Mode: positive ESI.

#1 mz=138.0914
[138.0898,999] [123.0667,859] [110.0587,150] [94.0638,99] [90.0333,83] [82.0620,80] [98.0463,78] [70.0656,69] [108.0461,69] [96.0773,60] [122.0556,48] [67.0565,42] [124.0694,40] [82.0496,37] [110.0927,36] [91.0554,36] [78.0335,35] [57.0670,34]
Likely formula C8H11NO ([M+H]+, ion C8H12NO+). Retention 0.6 min.
Possible structures for C8H11NO [M+H]+ (probability): 2-Ethyl-3-hydroxy-6-methylpyridine, CCc1nc(C)ccc1O 0.19 | 2-Methoxy-5-methylaniline, COc1ccc(C)cc1N 0.07 | 4-Dimethylaminophenol, CN(C)c1ccc(O)cc1 0.05 | not listed 0.69
Fragment ions: m/z 70.0656 C4H8N+ (C4H4O lost) | m/z 78.0335 C5H4N+ (C3H8O lost) | m/z 90.0333 C6H4N+ (C2H8O lost) | m/z 91.0554 C7H7+ (CH5NO lost) | m/z 94.0638 C6H8N+ (C2H4O lost) | m/z 110.0587 C6H8NO+ (C2H4 lost) | m/z 138.0898 C8H12NO+ precursor

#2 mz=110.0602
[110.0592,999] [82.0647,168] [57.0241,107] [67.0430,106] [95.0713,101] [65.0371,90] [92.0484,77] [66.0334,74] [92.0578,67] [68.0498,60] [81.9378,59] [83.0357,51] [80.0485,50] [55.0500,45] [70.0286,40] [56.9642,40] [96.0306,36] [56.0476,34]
Likely formula C6H7NO ([M+H]+, ion C6H8NO+). Retention 0.5 min.
Possible structures for C6H7NO [M+H]+ (probability): 6-Methyl-3-hydroxypyridine, Cc1ccc(O)cn1 0.08 | 3-Hydroxy-2-methylpyridine, Cc1ncccc1O 0.04 | not listed 0.88
Fragment ions: m/z 65.0371 C5H5+ (CH3NO lost) | m/z 66.0334 C4H4N+ (C2H4O lost) | m/z 68.0498 C4H6N+ (C2H2O lost) | m/z 70.0286 C3H4NO+ (C3H4 lost) | m/z 80.0485 C5H6N+ (CH2O lost) | m/z 82.0647 C5H8N+ (CO lost) | m/z 92.0484 C6H6N+ (H2O lost) | m/z 110.0592 C6H8NO+ precursor

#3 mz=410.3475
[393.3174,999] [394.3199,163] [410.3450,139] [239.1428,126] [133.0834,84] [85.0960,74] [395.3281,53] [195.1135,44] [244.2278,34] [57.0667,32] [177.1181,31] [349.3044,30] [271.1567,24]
The ion is C21H48NO6+. Another ion of the same compound would help confirm this. Retention 2.5 min.
Fragment ions: m/z 393.3174 C21H45O6+ (NH3 lost) | m/z 410.3450 C21H48NO6+ precursor

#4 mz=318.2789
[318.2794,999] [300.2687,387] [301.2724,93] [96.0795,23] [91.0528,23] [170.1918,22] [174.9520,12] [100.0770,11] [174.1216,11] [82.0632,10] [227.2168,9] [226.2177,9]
The ion is C21H36NO+. Likely class: Organonitrogen compounds. Retention 2.2 min.
Fragment ions: m/z 91.0528 C7H7+ | m/z 96.0795 C6H10N+ | m/z 300.2687 C21H34N+ (H2O lost) | m/z 318.2794 C21H36NO+ precursor

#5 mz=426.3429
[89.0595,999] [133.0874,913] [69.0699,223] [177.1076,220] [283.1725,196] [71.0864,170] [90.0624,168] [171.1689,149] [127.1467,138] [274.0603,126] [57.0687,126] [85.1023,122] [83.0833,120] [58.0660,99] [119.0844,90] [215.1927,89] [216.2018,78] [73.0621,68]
The ion is C21H48NO7+. Likely class: Organooxygen compounds. Retention 2.2 min.
Fragment ions: m/z 57.0687 C4H9+ | m/z 69.0699 C5H9+ | m/z 71.0864 C5H11+ | m/z 85.1023 C6H13+ | m/z 89.0595 C4H9O2+ | m/z 119.0844 C9H11+ | m/z 127.1467 C9H19+ | m/z 283.1725 C12H27O7+ (C9H21N lost)

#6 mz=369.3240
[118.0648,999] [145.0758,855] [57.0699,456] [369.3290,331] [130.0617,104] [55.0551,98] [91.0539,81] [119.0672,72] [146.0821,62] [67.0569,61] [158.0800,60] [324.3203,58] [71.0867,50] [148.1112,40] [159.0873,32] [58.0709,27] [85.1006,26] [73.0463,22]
The ion is C25H41N2+. Retention 3.5 min.
Possible structures for C25H40N2 [M+H]+ (probability): CCCCCCCCCCCCCCCCN=Cc1c[nH]c2ccccc12 (in silico) 0.10 | not listed 0.90
Fragment ions: m/z 55.0551 C4H7+ | m/z 57.0699 C4H9+ | m/z 71.0867 C5H11+ | m/z 91.0539 C7H7+ | m/z 118.0648 C8H8N+ | m/z 145.0758 C9H9N2+ | m/z 148.1112 C10H14N+ | m/z 369.3290 C25H41N2+ precursor

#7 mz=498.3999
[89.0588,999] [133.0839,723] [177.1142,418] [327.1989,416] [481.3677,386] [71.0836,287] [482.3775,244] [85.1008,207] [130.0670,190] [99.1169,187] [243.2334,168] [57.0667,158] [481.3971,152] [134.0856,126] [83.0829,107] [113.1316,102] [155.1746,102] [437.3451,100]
The ion is C25H56NO8+. Retention 2.5 min.
Fragment ions: m/z 85.1008 C6H13+ | m/z 89.0588 C4H9O2+ | m/z 99.1169 C7H15+ | m/z 113.1316 C8H17+ | m/z 133.0839 C6H13O3+ | m/z 243.2334 C15H31O2+ | m/z 327.1989 C14H31O8+ (C11H25N lost) | m/z 437.3451 C23H49O7+ (C2H7NO lost) | m/z 481.3677 C25H53O8+ (NH3 lost)

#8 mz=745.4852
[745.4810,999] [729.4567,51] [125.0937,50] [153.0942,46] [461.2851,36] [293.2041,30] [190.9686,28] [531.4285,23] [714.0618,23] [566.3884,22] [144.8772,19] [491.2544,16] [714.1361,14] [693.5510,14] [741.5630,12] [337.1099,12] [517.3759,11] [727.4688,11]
Unassigned. Retention 3.3 min.

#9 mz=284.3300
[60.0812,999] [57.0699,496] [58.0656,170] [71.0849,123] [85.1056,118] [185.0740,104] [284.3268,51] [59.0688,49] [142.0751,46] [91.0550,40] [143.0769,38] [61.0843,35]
Likely formula C19H42N ([M]+, ion C19H42N+). Likely class: Organonitrogen compounds. Retention 2.9 min.
Possible structures for C19H42N [M]+ (probability): cetrimonium, CCCCCCCCCCCCCCCC[N+](C)(C)C 0.17 | not listed 0.83
Fragment ions: m/z 57.0699 C4H9+ | m/z 58.0656 C3H8N+ | m/z 60.0812 C3H10N+ | m/z 71.0849 C5H11+ | m/z 284.3268 C19H42N+ precursor

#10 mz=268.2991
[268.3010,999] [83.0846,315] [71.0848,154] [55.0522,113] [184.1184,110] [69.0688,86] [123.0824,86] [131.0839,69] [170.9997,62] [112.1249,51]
The ion is C18H38N+. Retention 2.7 min.
Fragment ions: m/z 69.0688 C5H9+ (C13H29N lost) | m/z 71.0848 C5H11+ (C13H27N lost) | m/z 83.0846 C6H11+ (C12H27N lost) | m/z 268.3010 C18H38N+ precursor

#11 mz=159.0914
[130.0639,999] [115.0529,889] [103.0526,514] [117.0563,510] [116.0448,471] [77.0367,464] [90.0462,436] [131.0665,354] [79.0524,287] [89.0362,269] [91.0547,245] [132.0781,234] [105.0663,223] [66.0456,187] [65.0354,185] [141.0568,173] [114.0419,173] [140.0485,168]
Likely formula C10H10N2 ([M+H]+, ion C10H11N2+). Retention 2.1 min.
Possible structures for C10H10N2 [M+H]+ (probability): 1,5-Naphthalenediamine, Nc1cccc2c(N)cccc12 0.07 | 2-(7,7a-dihydro-1H-indol-3-yl)acetonitrile, N#CCC1=CNC2CC=CC=C12 0.03 | not listed 0.90
Fragment ions: m/z 77.0367 C6H5+ (C4H6N2 lost) | m/z 79.0524 C6H7+ (C4H4N2 lost) | m/z 91.0547 C7H7+ (C3H4N2 lost) | m/z 103.0526 C8H7+ (C2H4N2 lost) | m/z 115.0529 C9H7+ (CH4N2 lost) | m/z 130.0639 C9H8N+ (CH3N lost)

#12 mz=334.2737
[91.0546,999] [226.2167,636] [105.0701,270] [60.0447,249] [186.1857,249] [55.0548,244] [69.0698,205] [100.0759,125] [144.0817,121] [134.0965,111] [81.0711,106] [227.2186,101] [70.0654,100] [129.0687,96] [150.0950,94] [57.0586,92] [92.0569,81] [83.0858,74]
The ion is C21H36NO2+. Retention 2.1 min.
Fragment ions: m/z 55.0548 C4H7+ | m/z 60.0447 C2H6NO+ | m/z 69.0698 C5H9+ | m/z 70.0654 C4H8N+ | m/z 81.0711 C6H9+ | m/z 83.0858 C6H11+ | m/z 91.0546 C7H7+ | m/z 100.0759 C5H10NO+ | m/z 105.0701 C8H9+ | m/z 129.0687 C10H9+ | m/z 134.0965 C9H12N+ | m/z 144.0817 C10H10N+ (C11H26O2 lost) | m/z 186.1857 C11H24NO+ (C10H12O lost) | m/z 226.2167 C14H28NO+ (C7H8O lost)

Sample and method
Species: Antarctic bacteria
MS platform: Agilent QTOF
Title: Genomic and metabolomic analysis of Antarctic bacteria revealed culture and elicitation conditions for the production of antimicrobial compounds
Keywords: Metabolome, Antarctic, Bacteria
Accession: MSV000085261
